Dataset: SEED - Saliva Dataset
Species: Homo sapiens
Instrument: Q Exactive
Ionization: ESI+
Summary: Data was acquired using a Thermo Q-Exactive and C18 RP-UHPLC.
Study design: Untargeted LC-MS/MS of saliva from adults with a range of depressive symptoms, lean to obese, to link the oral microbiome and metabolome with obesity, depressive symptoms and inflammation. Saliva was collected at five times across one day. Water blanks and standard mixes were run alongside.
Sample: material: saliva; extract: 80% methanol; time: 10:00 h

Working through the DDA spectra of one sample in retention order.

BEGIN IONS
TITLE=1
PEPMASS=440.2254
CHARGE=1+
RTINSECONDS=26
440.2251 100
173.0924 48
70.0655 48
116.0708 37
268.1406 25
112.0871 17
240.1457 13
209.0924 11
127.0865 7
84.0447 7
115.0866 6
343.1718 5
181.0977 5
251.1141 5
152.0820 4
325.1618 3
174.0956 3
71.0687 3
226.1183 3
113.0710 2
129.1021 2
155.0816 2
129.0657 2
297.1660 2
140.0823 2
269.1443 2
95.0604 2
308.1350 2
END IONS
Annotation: C18H30N7O6+; most likely C18H29N7O6 as [M+H]+. No structure assigned.
Structure candidates for C18H29N7O6 [M+H]+, most likely first: N=C(N)NCCCC(NC(=O)C1CCC(=O)N1)C(=O)NCC(=O)N1CCCC1C(=O)O (in silico): 0.21; not listed: 0.79
Peaks: 70.0655 C4H8N+; 84.0447 C4H6NO+; 95.0604 C5H7N2+; 112.0871 C5H10N3+; 113.0710 C5H9N2O+; 115.0866 C5H11N2O+; 116.0708 C5H10NO2+; 127.0865 C6H11N2O+; 129.0657 C5H9N2O2+; 129.1021 C6H13N2O+; 140.0823 C6H10N3O+; 152.0820 C7H10N3O+; 155.0816 C7H11N2O2+; 173.0924 C7H13N2O3+; 181.0977 C9H13N2O2+; 209.0924 C10H13N2O3+; 226.1183 C10H16N3O3+; 251.1141 C11H15N4O3+; 268.1406 C11H18N5O3+; 308.1350 C13H18N5O4+; 325.1618 C13H21N6O4+; 343.1718 C13H23N6O5+ (loss of C5H7NO); 440.2251 C18H30N7O6+ (precursor)

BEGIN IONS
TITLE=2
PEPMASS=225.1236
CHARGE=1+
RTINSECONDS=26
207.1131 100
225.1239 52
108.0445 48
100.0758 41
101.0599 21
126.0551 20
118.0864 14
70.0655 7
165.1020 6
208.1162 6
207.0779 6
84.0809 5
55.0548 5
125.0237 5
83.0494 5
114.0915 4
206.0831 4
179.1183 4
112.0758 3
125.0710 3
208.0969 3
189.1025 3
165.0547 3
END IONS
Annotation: Composition C11H17N2O3+; not identified further.
Peaks: 55.0548 C4H7+; 70.0655 C4H8N+; 83.0494 C5H7O+; 84.0809 C5H10N+; 100.0758 C5H10NO+; 101.0599 C5H9O2+; 108.0445 C6H6NO+; 118.0864 C5H12NO2+; 125.0237 C6H5O3+; 126.0551 C6H8NO2+ (loss of C5H9NO); 165.1020 C9H13N2O+ (loss of C2H4O2); 207.1131 C11H15N2O2+ (loss of H2O); 225.1239 C11H17N2O3+ (precursor)

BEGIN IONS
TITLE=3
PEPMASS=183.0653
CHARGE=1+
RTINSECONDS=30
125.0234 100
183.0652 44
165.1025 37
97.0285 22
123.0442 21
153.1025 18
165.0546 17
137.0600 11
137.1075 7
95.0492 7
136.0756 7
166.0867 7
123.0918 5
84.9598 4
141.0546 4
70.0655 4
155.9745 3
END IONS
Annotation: C9H11O4+; most likely C9H10O4 as [M+H]+. No structure assigned.
Peaks: 95.0492 C6H7O+ (loss of C3H4O3); 97.0285 C5H5O2+ (loss of C4H6O2); 123.0442 C7H7O2+ (loss of C2H4O2); 125.0234 C6H5O3+ (loss of C3H6O); 137.0600 C8H9O2+ (loss of CH2O2); 165.0546 C9H9O3+ (loss of H2O); 183.0652 C9H11O4+ (precursor)

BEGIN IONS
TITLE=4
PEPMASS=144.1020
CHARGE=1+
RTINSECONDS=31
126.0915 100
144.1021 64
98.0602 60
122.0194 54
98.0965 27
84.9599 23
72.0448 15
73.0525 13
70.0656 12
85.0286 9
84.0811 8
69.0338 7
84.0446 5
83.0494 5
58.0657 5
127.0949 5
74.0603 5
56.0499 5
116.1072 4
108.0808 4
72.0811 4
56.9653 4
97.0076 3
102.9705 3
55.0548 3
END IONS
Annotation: Composition C7H14NO2+; not identified further.
Peaks: 56.0499 C3H6N+ (loss of C4H8O2); 58.0657 C3H8N+ (loss of C4H6O2); 69.0338 C4H5O+ (loss of C3H9NO); 70.0656 C4H8N+ (loss of C3H6O2); 72.0448 C3H6NO+ (loss of C4H8O); 74.0603 C3H8NO+ (loss of C4H6O); 83.0494 C5H7O+ (loss of C2H7NO); 84.0446 C4H6NO+ (loss of C3H8O); 84.0811 C5H10N+ (loss of C2H4O2); 85.0286 C4H5O2+ (loss of C3H9N); 98.0602 C5H8NO+ (loss of C2H6O); 98.0965 C6H12N+ (loss of CH2O2); 116.1072 C6H14NO+ (loss of CO); 126.0915 C7H12NO+ (loss of H2O); 144.1021 C7H14NO2+ (precursor)

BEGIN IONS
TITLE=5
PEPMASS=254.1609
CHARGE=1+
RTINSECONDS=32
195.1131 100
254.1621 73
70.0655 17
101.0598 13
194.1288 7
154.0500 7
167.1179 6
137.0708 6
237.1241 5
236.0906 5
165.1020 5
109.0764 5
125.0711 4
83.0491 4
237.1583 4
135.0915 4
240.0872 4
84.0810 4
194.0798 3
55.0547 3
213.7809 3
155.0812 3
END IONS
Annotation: C11H20N5O2+; most likely C11H19N5O2 as [M+H]+. No structure assigned. Class: Carboxylic acids and derivatives.
Structure candidates for C11H19N5O2 [M+H]+, most likely first: Verpacamide A, NC(N)=NCCCC1NC(=O)C2CCCN2C1=O: 0.48; not listed: 0.52
Peaks: 70.0655 C4H8N+; 83.0491 C5H7O+; 101.0598 C5H9O2+; 109.0764 C6H9N2+; 125.0711 C6H9N2O+; 137.0708 C7H9N2O+; 165.1020 C9H13N2O+ (loss of C2H7N3O); 167.1179 C9H15N2O+ (loss of C2H5N3O); 194.1288 C10H16N3O+ (loss of CH4N2O); 195.1131 C10H15N2O2+ (loss of CH5N3); 254.1621 C11H20N5O2+ (precursor)

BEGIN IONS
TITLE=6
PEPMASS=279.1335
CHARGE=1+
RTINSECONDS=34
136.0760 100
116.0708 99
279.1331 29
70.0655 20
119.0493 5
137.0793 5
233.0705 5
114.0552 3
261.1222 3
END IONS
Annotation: tyrosyl-proline, C14H18N2O4, [M+H]+, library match (level 2). SMILES N1(C(=O)C(N)Cc2ccc(O)cc2)CCCC1C(=O)O.
Peaks: 70.0655 C4H8N+ pyrrolinium (proline/pyrrolidine immonium); 114.0552 C5H8NO2+ (piece *N1CCCC1C(=O)O); 116.0708 C5H10NO2+ (piece *N1CCCC1C(=O)O); 119.0493 C8H7O+; 136.0760 C8H10NO+ tyrosine immonium; 279.1331 C14H19N2O4+ (precursor)

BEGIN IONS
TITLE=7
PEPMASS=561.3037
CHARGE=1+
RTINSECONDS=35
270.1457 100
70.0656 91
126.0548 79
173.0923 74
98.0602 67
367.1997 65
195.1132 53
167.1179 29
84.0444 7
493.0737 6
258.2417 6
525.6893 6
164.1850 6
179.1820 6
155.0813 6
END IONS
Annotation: C27H41N6O7+; most likely C27H40N6O7 as [M+H]+. No structure assigned.
Structure candidates for C27H40N6O7 [M+H]+, most likely first: O=C(O)CNC(=O)C1CCCN1C(=O)C1CCCN1C(=O)C1CCCN1C(=O)C1CCCN1C(=O)C1CCCN1 (in silico): 0.20; O=C(O)C1CCCN1C(=O)CNC(=O)C1CCCN1C(=O)C1CCCN1C(=O)C1CCCN1C(=O)C1CCCN1 (in silico): 0.03; not listed: 0.77
Peaks: 70.0656 C4H8N+; 84.0444 C4H6NO+; 98.0602 C5H8NO+; 126.0548 C6H8NO2+; 155.0813 C7H11N2O2+; 167.1179 C9H15N2O+; 173.0923 C7H13N2O3+; 195.1132 C10H15N2O2+; 270.1457 C12H20N3O4+

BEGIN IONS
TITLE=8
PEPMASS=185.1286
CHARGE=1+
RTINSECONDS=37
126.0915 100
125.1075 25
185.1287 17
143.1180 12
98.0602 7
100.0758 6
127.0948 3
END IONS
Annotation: Composition C9H17N2O2+; not identified further.
Peaks: 98.0602 C5H8NO+ (loss of C4H9NO); 100.0758 C5H10NO+ (loss of C4H7NO); 125.1075 C7H13N2+ (loss of C2H4O2); 126.0915 C7H12NO+ (loss of C2H5NO); 143.1180 C7H15N2O+ (loss of C2H2O); 185.1287 C9H17N2O2+ (precursor)

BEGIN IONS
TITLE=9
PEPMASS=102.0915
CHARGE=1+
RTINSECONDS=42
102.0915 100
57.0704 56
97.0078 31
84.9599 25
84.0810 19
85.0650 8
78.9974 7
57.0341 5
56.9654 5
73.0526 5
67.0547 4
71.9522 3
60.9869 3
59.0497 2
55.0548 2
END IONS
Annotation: Composition C5H12NO+; not identified further.
Peaks: 55.0548 C4H7+ (loss of CH5NO); 57.0341 C3H5O+ (loss of C2H7N); 57.0704 C4H9+ (loss of CH3NO); 59.0497 C3H7O+ (loss of C2H5N); 67.0547 C5H7+ (loss of H2O + NH3); 84.0810 C5H10N+ (loss of H2O); 85.0650 C5H9O+ (loss of NH3); 102.0915 C5H12NO+ (precursor)

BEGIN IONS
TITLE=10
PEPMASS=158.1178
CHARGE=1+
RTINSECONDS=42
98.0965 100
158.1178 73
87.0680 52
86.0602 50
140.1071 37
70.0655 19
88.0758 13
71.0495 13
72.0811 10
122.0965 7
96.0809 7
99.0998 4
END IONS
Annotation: C8H16NO2+; most likely C8H15NO2 as [M+H]+. No structure assigned.
Peaks: 70.0655 C4H8N+ (loss of C4H8O2); 71.0495 C4H7O+ (loss of C4H9NO); 72.0811 C4H10N+ (loss of C4H6O2); 86.0602 C4H8NO+ (loss of C4H8O); 88.0758 C4H10NO+ (loss of C4H6O); 96.0809 C6H10N+ (loss of C2H6O2); 98.0965 C6H12N+ (loss of C2H4O2); 122.0965 C8H12N+ (loss of 2 H2O); 140.1071 C8H14NO+ (loss of H2O); 158.1178 C8H16NO2+ (precursor)

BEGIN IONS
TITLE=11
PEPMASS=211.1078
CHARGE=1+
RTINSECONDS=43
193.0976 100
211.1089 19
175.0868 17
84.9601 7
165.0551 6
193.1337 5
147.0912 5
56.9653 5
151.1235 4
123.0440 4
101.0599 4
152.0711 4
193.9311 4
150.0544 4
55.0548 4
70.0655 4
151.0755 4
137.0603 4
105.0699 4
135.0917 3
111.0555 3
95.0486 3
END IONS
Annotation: C10H15N2O3+; most likely C10H14N2O3 as [M+H]+. No structure assigned.
Peaks: 101.0599 C5H9O2+; 123.0440 C7H7O2+ (loss of C3H8N2O); 147.0912 C9H11N2+ (loss of CH2O2 + H2O); 165.0551 C9H9O3+ (loss of CH6N2); 175.0868 C10H11N2O+ (loss of 2 H2O); 193.0976 C10H13N2O2+ (loss of H2O); 211.1089 C10H15N2O3+ (precursor)

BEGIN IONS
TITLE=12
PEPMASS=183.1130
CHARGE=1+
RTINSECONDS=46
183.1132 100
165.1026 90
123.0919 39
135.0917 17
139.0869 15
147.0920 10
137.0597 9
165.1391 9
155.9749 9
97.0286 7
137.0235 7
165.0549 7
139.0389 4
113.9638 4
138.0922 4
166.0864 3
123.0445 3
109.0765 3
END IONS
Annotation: C9H15N2O2+; most likely C9H14N2O2 as [M+H]+. No structure assigned.
Peaks: 97.0286 C5H5O2+ (loss of C4H10N2); 123.0919 C7H11N2+ (loss of C2H4O2); 135.0917 C8H11N2+ (loss of CH4O2); 137.0597 C8H9O2+ (loss of CH6N2); 138.0922 C8H12NO+ (loss of CH3NO); 139.0869 C7H11N2O+ (loss of C2H4O); 147.0920 C9H11N2+ (loss of 2 H2O); 165.1026 C9H13N2O+ (loss of H2O); 183.1132 C9H15N2O2+ (precursor)

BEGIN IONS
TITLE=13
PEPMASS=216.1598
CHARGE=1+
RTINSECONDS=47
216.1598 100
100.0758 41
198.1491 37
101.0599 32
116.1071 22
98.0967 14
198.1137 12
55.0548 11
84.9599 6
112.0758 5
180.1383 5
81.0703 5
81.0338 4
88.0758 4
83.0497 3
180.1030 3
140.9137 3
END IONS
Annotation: C11H22NO3+; most likely C11H21NO3 as [M+H]+. No structure assigned.
Peaks: 55.0548 C4H7+; 81.0338 C5H5O+; 81.0703 C6H9+; 83.0497 C5H7O+; 88.0758 C4H10NO+; 98.0967 C6H12N+; 100.0758 C5H10NO+; 101.0599 C5H9O2+; 112.0758 C6H10NO+; 116.1071 C6H14NO+; 180.1383 C11H18NO+ (loss of 2 H2O); 198.1491 C11H20NO2+ (loss of H2O); 216.1598 C11H22NO3+ (precursor)

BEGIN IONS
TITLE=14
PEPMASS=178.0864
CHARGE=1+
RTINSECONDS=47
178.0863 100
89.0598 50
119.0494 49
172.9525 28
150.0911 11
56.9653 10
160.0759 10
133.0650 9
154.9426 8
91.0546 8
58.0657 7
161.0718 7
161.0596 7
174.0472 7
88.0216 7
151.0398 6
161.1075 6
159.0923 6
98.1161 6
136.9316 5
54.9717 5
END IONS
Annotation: Composition C10H12NO2+; not identified further.
Peaks: 58.0657 C3H8N+; 91.0546 C7H7+ (loss of C3H5NO2); 119.0494 C8H7O+ (loss of C2H5NO); 133.0650 C9H9O+ (loss of CH3NO); 150.0911 C9H12NO+ (loss of CO); 160.0759 C10H10NO+ (loss of H2O); 161.0596 C10H9O2+ (loss of NH3); 178.0863 C10H12NO2+ (precursor)

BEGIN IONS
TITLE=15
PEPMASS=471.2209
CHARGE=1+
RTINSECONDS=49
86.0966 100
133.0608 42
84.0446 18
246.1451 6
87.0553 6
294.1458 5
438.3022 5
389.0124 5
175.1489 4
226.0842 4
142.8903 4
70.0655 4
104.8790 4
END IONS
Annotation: C19H31N6O8+; most likely C19H30N6O8 as [M+H]+. No structure assigned.
Structure candidates for C19H30N6O8 [M+H]+, most likely first: CC(C)CC(NC(=O)C(CC(N)=O)NC(=O)C1CCC(=O)N1)C(=O)NC(CC(N)=O)C(=O)O (in silico): 0.20; not listed: 0.80
Peaks: 84.0446 C4H6NO+; 86.0966 C5H12N+; 87.0553 C3H7N2O+; 133.0608 C4H9N2O3+; 175.1489 C13H19+; 246.1451 C10H20N3O4+; 294.1458 C14H20N3O4+

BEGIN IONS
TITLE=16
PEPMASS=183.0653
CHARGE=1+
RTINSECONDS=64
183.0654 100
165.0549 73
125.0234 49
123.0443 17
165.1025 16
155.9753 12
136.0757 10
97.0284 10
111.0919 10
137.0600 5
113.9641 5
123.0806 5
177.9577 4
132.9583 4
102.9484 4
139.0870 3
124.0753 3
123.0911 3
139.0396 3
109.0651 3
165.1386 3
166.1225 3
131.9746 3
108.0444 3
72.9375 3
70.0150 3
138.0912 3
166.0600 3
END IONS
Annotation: C9H11O4+; most likely C9H10O4 as [M+H]+. No structure assigned.
Peaks: 97.0284 C5H5O2+ (loss of C4H6O2); 109.0651 C7H9O+ (loss of C2H2O3); 123.0443 C7H7O2+ (loss of C2H4O2); 125.0234 C6H5O3+ (loss of C3H6O); 137.0600 C8H9O2+ (loss of CH2O2); 139.0396 C7H7O3+ (loss of C2H4O); 165.0549 C9H9O3+ (loss of H2O); 183.0654 C9H11O4+ (precursor)

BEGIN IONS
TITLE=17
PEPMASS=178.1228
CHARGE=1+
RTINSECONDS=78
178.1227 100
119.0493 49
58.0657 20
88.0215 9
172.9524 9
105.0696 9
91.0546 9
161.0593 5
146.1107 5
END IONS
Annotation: Composition C11H16NO+; not identified further.
Structure candidates for C11H16NO [M]+, most likely first: (3-formylphenyl)methyl-trimethylazanium, C[N+](C)(C)Cc1cccc(C=O)c1: 0.28; (2-formylphenyl)methyl-trimethylazanium, C[N+](C)(C)Cc1ccccc1C=O: 0.27; trimethyl(phenacyl)azanium, C[N+](C)(C)CC(=O)c1ccccc1: 0.16; (4-formylphenyl)methyl-trimethylazanium, C[N+](C)(C)Cc1ccc(C=O)cc1: 0.04; not listed: 0.25
Peaks: 58.0657 C3H8N+; 91.0546 C7H7+ (loss of C4H9NO); 105.0696 C8H9+ (loss of C3H7NO); 119.0493 C8H7O+ (loss of C3H9N); 178.1227 C11H16NO+ (precursor)

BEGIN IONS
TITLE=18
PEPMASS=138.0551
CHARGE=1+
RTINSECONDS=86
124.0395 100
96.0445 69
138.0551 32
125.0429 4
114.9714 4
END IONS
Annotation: Composition C7H8NO2+; not identified further.
Peaks: 96.0445 C5H6NO+ (loss of C2H2O); 124.0395 C6H6NO2+ (loss of CH2); 138.0551 C7H8NO2+ (precursor)

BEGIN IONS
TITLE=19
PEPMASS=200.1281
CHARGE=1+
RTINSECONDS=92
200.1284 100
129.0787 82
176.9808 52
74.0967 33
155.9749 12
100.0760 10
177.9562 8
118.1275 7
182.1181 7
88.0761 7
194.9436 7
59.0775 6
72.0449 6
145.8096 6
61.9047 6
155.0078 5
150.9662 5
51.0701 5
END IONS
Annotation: Composition C10H18NO3+; not identified further.
Peaks: 72.0449 C3H6NO+; 74.0967 C4H12N+; 88.0761 C4H10NO+; 100.0760 C5H10NO+; 182.1181 C10H16NO2+ (loss of H2O); 200.1284 C10H18NO3+ (precursor)

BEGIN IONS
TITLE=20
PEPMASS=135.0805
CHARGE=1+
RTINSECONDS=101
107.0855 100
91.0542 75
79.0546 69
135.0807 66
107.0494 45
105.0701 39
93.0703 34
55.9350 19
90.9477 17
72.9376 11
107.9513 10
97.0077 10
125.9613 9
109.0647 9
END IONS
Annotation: Composition C9H11O+; not identified further.
Peaks: 79.0546 C6H7+ (loss of C3H4O); 91.0542 C7H7+ (loss of C2H4O); 93.0703 C7H9+ (loss of C2H2O); 105.0701 C8H9+ (loss of CH2O); 107.0494 C7H7O+ (loss of C2H4); 107.0855 C8H11+ (loss of CO); 109.0647 C7H9O+ (loss of C2H2); 135.0807 C9H11O+ (precursor)

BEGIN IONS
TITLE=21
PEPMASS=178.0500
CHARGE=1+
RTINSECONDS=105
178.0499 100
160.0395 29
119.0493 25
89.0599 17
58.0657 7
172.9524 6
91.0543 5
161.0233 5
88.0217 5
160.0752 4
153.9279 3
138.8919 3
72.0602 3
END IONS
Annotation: Composition C9H8NO3+; not identified further.
Peaks: 91.0543 C7H7+ (loss of C2HNO3); 119.0493 C8H7O+ (loss of CHNO2); 160.0395 C9H6NO2+ (loss of H2O); 161.0233 C9H5O3+ (loss of NH3); 178.0499 C9H8NO3+ (precursor)

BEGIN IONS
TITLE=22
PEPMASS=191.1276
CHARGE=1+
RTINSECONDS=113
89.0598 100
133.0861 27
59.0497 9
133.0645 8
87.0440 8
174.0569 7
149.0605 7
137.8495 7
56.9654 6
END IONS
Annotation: Composition C9H19O4+; not identified further.
Structure candidates for C9H18O4 [M+H]+, most likely first: 2-[2-(2-prop-1-en-2-yloxyethoxy)ethoxy]ethanol, C=C(C)OCCOCCOCCO: 0.14; 2,2-dimethyl-1,3,6,9-tetraoxacycloundecane, CC1(C)OCCOCCOCCO1: 0.12; 2-methyl-1,4,7,10-tetraoxacyclododecane, CC1COCCOCCOCCO1: 0.04; not listed: 0.70
Peaks: 59.0497 C3H7O+; 87.0440 C4H7O2+; 89.0598 C4H9O2+; 133.0861 C6H13O3+ (loss of C3H6O)
